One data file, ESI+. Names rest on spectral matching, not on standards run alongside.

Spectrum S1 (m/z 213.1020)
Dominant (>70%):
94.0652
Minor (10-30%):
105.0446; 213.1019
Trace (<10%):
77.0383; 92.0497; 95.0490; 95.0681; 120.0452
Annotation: Tentative: 1,3-Diphenylurea (C13H12N2O, [M+H]+), O=C(Nc1ccccc1)Nc1ccccc1, or a close isomer. tR 7.8 min.
Annotated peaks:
213.1019 C13H13N2O+ precursor
120.0452 C7H6NO+ (C6H7N lost)
94.0652 C6H8N+
92.0497 C6H6N+
77.0383 C6H5+

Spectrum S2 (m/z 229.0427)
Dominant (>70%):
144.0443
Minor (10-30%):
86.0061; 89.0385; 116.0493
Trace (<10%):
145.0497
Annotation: Ion C12H9N2OS+, likely [M+H]+ of C12H8N2OS; structure open. Likely class: Indoles and derivatives. Confidence 0.98. tR 7.8 min.
Annotated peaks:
144.0443 C9H6NO+ (C3H3NS lost)
116.0493 C8H6N+
89.0385 C7H5+
86.0061 C3H4NS+
Candidates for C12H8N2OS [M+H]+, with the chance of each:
Indothiazinone, O=C(c1nccs1)c1c[nH]c2ccccc12 (0.30)
O=C(c1cncs1)c1c[nH]c2ccccc12 (in silico) (0.06)
not listed (0.64)

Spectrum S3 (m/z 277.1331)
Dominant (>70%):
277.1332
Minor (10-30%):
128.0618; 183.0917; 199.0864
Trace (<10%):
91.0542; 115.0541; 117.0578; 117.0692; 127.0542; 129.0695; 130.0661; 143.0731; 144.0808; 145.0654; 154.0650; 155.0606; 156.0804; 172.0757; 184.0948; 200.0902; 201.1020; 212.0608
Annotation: Composition C18H17N2O+; not identified further. Confidence 0.99. tR 8.0 min.
Annotated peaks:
277.1332 C18H17N2O+ precursor
201.1020 C12H13N2O+ (C6H4 lost)
199.0864 C12H11N2O+ (C6H6 lost)
183.0917 C12H11N2+ (C6H6O lost)
172.0757 C11H10NO+
156.0804 C11H10N+
155.0606 C10H7N2+
154.0650 C11H8N+
145.0654 C10H9O+
144.0808 C10H10N+
129.0695 C10H9+
128.0618 C10H8+•
127.0542 C10H7+
117.0692 C9H9+
117.0578 C8H7N+•
115.0541 C9H7+
91.0542 C7H7+

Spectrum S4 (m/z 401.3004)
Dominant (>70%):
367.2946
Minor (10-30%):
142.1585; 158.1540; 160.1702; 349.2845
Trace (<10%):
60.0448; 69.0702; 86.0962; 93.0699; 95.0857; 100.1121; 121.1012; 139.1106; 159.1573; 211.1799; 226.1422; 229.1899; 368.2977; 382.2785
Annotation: Ion C21H41N2O5+; neutral C21H40N2O5, RDBE 3; structure open. tR 7.6 min.
Annotated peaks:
229.1899 C12H25N2O2+
160.1702 C9H22NO+
158.1540 C9H20NO+
142.1585 C9H20N+
86.0962 C5H12N+
69.0702 C5H9+

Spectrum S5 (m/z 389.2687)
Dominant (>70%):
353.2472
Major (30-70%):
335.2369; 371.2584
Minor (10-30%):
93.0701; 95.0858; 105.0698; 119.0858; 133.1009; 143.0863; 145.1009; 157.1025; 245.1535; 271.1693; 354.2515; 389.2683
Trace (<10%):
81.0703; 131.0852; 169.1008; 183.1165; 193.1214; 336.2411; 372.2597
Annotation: Composition C24H37O4+; not identified further. Confidence 1.00. tR 7.9 min.
Annotated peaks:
389.2683 C24H37O4+ precursor
371.2584 C24H35O3+ (H2O lost)
353.2472 C24H33O2+ (2 H2O lost)
335.2369 C24H31O+ (3 H2O lost)
271.1693 C18H23O2+
245.1535 C16H21O2+
193.1214 C12H17O2+
183.1165 C14H15+
169.1008 C13H13+
145.1009 C11H13+
143.0863 C11H11+
133.1009 C10H13+
131.0852 C10H11+
119.0858 C9H11+
105.0698 C8H9+
95.0858 C7H11+
93.0701 C7H9+
81.0703 C6H9+

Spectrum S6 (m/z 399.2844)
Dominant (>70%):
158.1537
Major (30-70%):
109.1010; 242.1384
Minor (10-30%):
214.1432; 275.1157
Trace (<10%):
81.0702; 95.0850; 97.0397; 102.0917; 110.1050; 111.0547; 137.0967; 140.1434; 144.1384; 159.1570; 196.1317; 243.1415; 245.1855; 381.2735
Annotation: Best ion formula, uncertain: C21H39N2O5+. Confidence 0.61. tR 7.7 min.
Annotated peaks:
381.2735 C21H37N2O4+ (H2O lost)
245.1855 C12H25N2O3+
242.1384 C12H20NO4+
214.1432 C11H20NO3+
158.1537 C9H20NO+
144.1384 C8H18NO+
111.0547 C5H7N2O+
109.1010 C8H13+

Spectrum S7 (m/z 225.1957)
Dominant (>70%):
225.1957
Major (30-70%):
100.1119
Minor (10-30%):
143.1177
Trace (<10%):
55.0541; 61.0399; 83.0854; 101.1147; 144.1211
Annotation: Composition C13H25N2O+; not identified further. Likely class: Organic carbonic acids and derivatives. Confidence 1.00. tR 8.0 min.
Annotated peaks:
225.1957 C13H25N2O+ precursor
143.1177 C7H15N2O+ (C6H10 lost)
100.1119 C6H14N+
83.0854 C6H11+
55.0541 C4H7+

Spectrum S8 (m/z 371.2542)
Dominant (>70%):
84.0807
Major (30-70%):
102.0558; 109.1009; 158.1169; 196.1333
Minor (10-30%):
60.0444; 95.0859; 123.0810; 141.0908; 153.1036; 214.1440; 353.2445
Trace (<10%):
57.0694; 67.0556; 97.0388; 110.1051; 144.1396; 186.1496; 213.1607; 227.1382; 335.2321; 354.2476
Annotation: Ion C19H35N2O5+, likely [M+H]+ of C19H34N2O5; structure open. Confidence 0.90. tR 7.7 min.
Annotated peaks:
353.2445 C19H33N2O4+ (H2O lost)
335.2321 C19H31N2O3+ (2 H2O lost)
227.1382 C11H19N2O3+
214.1440 C11H20NO3+
213.1607 C11H21N2O2+
196.1333 C11H18NO2+
186.1496 C10H20NO2+
158.1169 C8H16NO2+
141.0908 C8H13O2+
123.0810 C8H11O+
109.1009 C8H13+
102.0558 C4H8NO2+
97.0388 C4H5N2O+
95.0859 C7H11+
84.0807 C5H10N+
60.0444 C2H6NO+
57.0694 C4H9+

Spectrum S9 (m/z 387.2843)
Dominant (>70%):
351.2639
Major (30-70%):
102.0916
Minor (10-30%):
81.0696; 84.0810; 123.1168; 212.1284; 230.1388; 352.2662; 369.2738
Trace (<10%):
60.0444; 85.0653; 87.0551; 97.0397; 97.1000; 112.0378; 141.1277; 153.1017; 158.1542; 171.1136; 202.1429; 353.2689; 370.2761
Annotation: Ion C20H39N2O5+, likely [M+H]+ of C20H38N2O5; structure open. Confidence 0.97. tR 7.7 min.
Annotated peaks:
369.2738 C20H37N2O4+ (H2O lost)
351.2639 C20H35N2O3+ (2 H2O lost)
230.1388 C11H20NO4+
212.1284 C11H18NO3+
202.1429 C10H20NO3+
158.1542 C9H20NO+
123.1168 C9H15+
102.0916 C5H12NO+
97.0397 C4H5N2O+
87.0551 C3H7N2O+
85.0653 C5H9O+
84.0810 C5H10N+
81.0696 C6H9+
60.0444 C2H6NO+

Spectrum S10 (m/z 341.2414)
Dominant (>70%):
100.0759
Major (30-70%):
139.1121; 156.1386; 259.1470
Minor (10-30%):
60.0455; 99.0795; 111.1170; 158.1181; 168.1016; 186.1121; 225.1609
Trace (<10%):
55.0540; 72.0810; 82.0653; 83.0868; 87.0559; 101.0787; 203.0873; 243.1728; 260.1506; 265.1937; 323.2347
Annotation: Composition C18H33N2O4+; not identified further. Confidence 1.00. tR 7.9 min.
Annotated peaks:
186.1121 C9H16NO3+
168.1016 C9H14NO2+
158.1181 C8H16NO2+
156.1386 C9H18NO+
139.1121 C9H15O+
111.1170 C8H15+
100.0759 C5H10NO+
99.0795 C6H11O+

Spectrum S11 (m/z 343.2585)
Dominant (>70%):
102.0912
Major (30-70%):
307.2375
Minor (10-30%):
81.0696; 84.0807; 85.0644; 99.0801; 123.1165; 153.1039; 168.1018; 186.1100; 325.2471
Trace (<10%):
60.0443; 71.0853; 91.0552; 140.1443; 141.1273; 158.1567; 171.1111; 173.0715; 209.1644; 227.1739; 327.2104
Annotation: Ion C18H35N2O4+, likely [M+H]+ of C18H34N2O4; structure open. Likely class: Carboxylic acids and derivatives. Confidence 0.95. tR 7.7 min.
Annotated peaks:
325.2471 C18H33N2O3+ (H2O lost)
307.2375 C18H31N2O2+ (2 H2O lost)
209.1644 C12H21N2O+
168.1018 C9H14NO2+
141.1273 C9H17O+
140.1443 C9H18N+
123.1165 C9H15+
102.0912 C5H12NO+
99.0801 C6H11O+
85.0644 C5H9O+
84.0807 C5H10N+
81.0696 C6H9+
71.0853 C5H11+
60.0443 C2H6NO+

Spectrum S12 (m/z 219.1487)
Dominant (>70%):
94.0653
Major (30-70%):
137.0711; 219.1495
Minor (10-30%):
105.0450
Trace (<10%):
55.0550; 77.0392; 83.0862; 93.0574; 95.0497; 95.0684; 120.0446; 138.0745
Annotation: Composition C13H19N2O+; not identified further. Likely class: Benzene and substituted derivatives. Confidence 1.00. tR 7.9 min.
Annotated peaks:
219.1495 C13H19N2O+ precursor
137.0711 C7H9N2O+ (C6H10 lost)
105.0450 C6H5N2+
95.0497 C6H7O+
94.0653 C6H8N+

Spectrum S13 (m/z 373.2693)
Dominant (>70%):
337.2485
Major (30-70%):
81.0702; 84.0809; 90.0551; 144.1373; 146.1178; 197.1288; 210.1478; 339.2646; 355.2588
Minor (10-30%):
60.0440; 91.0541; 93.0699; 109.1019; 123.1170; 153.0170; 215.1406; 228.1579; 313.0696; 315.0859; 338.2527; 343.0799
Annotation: Best ion formula, uncertain: C19H37N2O5+. Confidence 0.82. tR 7.9 min.
Annotated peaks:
355.2588 C19H35N2O4+ (H2O lost)
337.2485 C19H33N2O3+ (2 H2O lost)
210.1478 C12H20NO2+
197.1288 C10H17N2O2+
146.1178 C7H16NO2+
144.1373 C8H18NO+
123.1170 C9H15+
109.1019 C8H13+
93.0699 C7H9+
91.0541 C7H7+
90.0551 C3H8NO2+
84.0809 C5H10N+
81.0702 C6H9+
60.0440 C2H6NO+

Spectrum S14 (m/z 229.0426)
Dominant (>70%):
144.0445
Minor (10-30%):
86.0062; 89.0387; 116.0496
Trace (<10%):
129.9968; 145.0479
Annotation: Ion C12H9N2OS+, likely [M+H]+ of C12H8N2OS; structure open. Confidence 0.99. tR 7.8 min.
Annotated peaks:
144.0445 C9H6NO+ (C3H3NS lost)
116.0496 C8H6N+
89.0387 C7H5+
86.0062 C3H4NS+
Candidates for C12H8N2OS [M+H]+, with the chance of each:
Indothiazinone, O=C(c1nccs1)c1c[nH]c2ccccc12 (0.30)
O=C(c1cncs1)c1c[nH]c2ccccc12 (in silico) (0.06)
not listed (0.64)

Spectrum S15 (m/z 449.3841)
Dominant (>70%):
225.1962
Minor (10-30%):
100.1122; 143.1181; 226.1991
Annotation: Composition C26H49N4O2+; not identified further. Confidence 1.00. tR 8.0 min.
Annotated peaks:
225.1962 C13H25N2O+
143.1181 C7H15N2O+
100.1122 C6H14N+

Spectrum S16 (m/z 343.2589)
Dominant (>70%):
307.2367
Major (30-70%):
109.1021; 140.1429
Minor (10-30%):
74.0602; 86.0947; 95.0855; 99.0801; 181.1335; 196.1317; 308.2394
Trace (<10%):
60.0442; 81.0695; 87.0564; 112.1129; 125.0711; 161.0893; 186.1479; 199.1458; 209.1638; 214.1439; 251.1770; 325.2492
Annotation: Ion C18H35N2O4+, likely [M+H]+ of C18H34N2O4; structure open. Confidence 0.93. tR 7.8 min.
Annotated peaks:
325.2492 C18H33N2O3+ (H2O lost)
307.2367 C18H31N2O2+ (2 H2O lost)
214.1439 C11H20NO3+
209.1638 C12H21N2O+
186.1479 C10H20NO2+
181.1335 C10H17N2O+
140.1429 C9H18N+
125.0711 C6H9N2O+
112.1129 C7H14N+
99.0801 C6H11O+
95.0855 C7H11+
81.0695 C6H9+
74.0602 C3H8NO+
60.0442 C2H6NO+

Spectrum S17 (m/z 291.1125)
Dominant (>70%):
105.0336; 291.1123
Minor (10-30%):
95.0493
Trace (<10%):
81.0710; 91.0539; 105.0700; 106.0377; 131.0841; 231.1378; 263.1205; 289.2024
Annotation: Ion C18H15N2O2+, likely [M+H]+ of C18H14N2O2; structure open. Confidence 0.96. tR 8.0 min.
Annotated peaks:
291.1123 C18H15N2O2+ precursor
105.0700 C8H9+
105.0336 C7H5O+
95.0493 C6H7O+
91.0539 C7H7+

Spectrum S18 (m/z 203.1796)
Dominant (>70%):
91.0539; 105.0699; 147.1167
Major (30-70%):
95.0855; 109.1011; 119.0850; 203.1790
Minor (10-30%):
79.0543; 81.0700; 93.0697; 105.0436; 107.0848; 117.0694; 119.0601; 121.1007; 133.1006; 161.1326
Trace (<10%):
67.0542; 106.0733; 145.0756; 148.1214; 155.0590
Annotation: Composition C15H23+; not identified further. Confidence 1.00. tR 7.9 min.
Annotated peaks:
203.1790 C15H23+ precursor
161.1326 C12H17+ (C3H6 lost)
147.1167 C11H15+ (C4H8 lost)
133.1006 C10H13+ (C5H10 lost)
121.1007 C9H13+ (C6H10 lost)
119.0850 C9H11+ (C6H12 lost)
117.0694 C9H9+ (C6H14 lost)
109.1011 C8H13+ (C7H10 lost)
107.0848 C8H11+ (C7H12 lost)
105.0699 C8H9+ (C7H14 lost)
95.0855 C7H11+
93.0697 C7H9+
91.0539 C7H7+
81.0700 C6H9+
79.0543 C6H7+
67.0542 C5H7+

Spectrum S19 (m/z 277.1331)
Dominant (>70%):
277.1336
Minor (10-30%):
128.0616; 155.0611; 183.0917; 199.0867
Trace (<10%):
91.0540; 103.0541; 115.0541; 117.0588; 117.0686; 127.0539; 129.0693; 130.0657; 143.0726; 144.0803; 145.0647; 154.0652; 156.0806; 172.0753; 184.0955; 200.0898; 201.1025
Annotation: Composition C18H17N2O+; not identified further. Confidence 0.99. tR 8.0 min.
Annotated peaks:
277.1336 C18H17N2O+ precursor
201.1025 C12H13N2O+ (C6H4 lost)
199.0867 C12H11N2O+ (C6H6 lost)
183.0917 C12H11N2+ (C6H6O lost)
172.0753 C11H10NO+
156.0806 C11H10N+
155.0611 C10H7N2+
154.0652 C11H8N+
145.0647 C10H9O+
144.0803 C10H10N+
129.0693 C10H9+
128.0616 C10H8+•
127.0539 C10H7+
115.0541 C9H7+
103.0541 C8H7+
91.0540 C7H7+

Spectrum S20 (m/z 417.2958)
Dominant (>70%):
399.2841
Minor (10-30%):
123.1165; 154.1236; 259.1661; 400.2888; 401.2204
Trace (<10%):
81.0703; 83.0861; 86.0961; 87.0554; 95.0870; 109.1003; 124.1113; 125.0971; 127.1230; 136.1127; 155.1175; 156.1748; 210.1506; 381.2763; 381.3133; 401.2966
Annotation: Best ion formula, uncertain: C21H41N2O6+. This ion alone may not settle the call. Confidence 0.83. tR 7.9 min.
Annotated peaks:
399.2841 C21H39N2O5+ (H2O lost)
381.2763 C21H37N2O4+ (2 H2O lost)
259.1661 C12H23N2O4+
155.1175 C8H15N2O+
154.1236 C9H16NO+
136.1127 C9H14N+
127.1230 C7H15N2+
123.1165 C9H15+
109.1003 C8H13+
86.0961 C5H12N+
83.0861 C6H11+
81.0703 C6H9+

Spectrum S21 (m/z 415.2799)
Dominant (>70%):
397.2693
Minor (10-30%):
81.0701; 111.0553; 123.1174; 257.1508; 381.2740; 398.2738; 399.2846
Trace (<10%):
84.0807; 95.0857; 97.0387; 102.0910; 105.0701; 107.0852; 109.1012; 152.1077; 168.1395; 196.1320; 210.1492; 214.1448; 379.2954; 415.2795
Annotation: Composition C21H39N2O6+; not identified further. Confidence 0.92. tR 7.7 min.
Annotated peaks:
415.2795 C21H39N2O6+ precursor
397.2693 C21H37N2O5+ (H2O lost)
257.1508 C12H21N2O4+
214.1448 C11H20NO3+
210.1492 C12H20NO2+
152.1077 C9H14NO+
123.1174 C9H15+
111.0553 C5H7N2O+
109.1012 C8H13+
102.0910 C5H12NO+
97.0387 C4H5N2O+
95.0857 C7H11+
84.0807 C5H10N+
81.0701 C6H9+

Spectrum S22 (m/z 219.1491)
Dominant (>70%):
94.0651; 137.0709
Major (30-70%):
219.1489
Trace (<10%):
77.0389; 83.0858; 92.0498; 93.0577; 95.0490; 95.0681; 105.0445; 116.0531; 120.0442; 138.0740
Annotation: Composition C13H19N2O+; not identified further. Confidence 1.00. tR 7.9 min.
Annotated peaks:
219.1489 C13H19N2O+ precursor
137.0709 C7H9N2O+ (C6H10 lost)
120.0442 C7H6NO+ (C6H13N lost)
105.0445 C6H5N2+
95.0490 C6H7O+
94.0651 C6H8N+
77.0389 C6H5+

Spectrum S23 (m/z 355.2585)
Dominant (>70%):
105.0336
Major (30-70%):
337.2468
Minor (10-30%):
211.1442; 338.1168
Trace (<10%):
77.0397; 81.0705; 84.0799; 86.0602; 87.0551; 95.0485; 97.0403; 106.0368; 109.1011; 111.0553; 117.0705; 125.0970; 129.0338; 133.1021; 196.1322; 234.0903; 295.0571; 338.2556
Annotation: Best ion formula, uncertain: C19H35N2O4+. Confidence 0.77. tR 7.6 min.
Annotated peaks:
337.2468 C19H33N2O3+ (H2O lost)
211.1442 C11H19N2O2+
129.0338 C9H5O+
111.0553 C5H7N2O+
109.1011 C8H13+
105.0336 C7H5O+
95.0485 C6H7O+

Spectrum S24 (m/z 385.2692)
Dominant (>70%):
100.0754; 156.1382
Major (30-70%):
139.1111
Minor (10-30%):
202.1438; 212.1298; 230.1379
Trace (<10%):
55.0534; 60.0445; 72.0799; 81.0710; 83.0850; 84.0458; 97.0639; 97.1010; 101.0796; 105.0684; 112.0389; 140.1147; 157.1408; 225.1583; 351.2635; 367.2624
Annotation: Composition C20H37N2O5+; not identified further. Confidence 0.96. tR 7.9 min.
Annotated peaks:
230.1379 C11H20NO4+
202.1438 C10H20NO3+
156.1382 C9H18NO+
139.1111 C9H15O+
100.0754 C5H10NO+
97.1010 C7H13+
83.0850 C6H11+
72.0799 C4H10N+
60.0445 C2H6NO+
55.0534 C4H7+

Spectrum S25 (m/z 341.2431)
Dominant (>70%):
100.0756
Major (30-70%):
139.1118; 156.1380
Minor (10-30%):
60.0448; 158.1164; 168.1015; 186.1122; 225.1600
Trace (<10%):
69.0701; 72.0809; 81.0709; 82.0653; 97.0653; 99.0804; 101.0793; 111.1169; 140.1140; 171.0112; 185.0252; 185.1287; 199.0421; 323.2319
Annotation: Composition C18H33N2O4+; not identified further. Confidence 1.00. tR 7.9 min.
Annotated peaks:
323.2319 C18H31N2O3+ (H2O lost)
225.1600 C12H21N2O2+
186.1122 C9H16NO3+
168.1015 C9H14NO2+
156.1380 C9H18NO+
139.1118 C9H15O+
111.1169 C8H15+
100.0756 C5H10NO+
99.0804 C6H11O+
72.0809 C4H10N+
60.0448 C2H6NO+

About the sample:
Sample origin: Streptomyces sp. BRA-346
Mass spectrometer: ESI-qQTOF Impact II
Run details: dose: 50 uM; treatment: sodium butyrate; medium: A1 medium
Study: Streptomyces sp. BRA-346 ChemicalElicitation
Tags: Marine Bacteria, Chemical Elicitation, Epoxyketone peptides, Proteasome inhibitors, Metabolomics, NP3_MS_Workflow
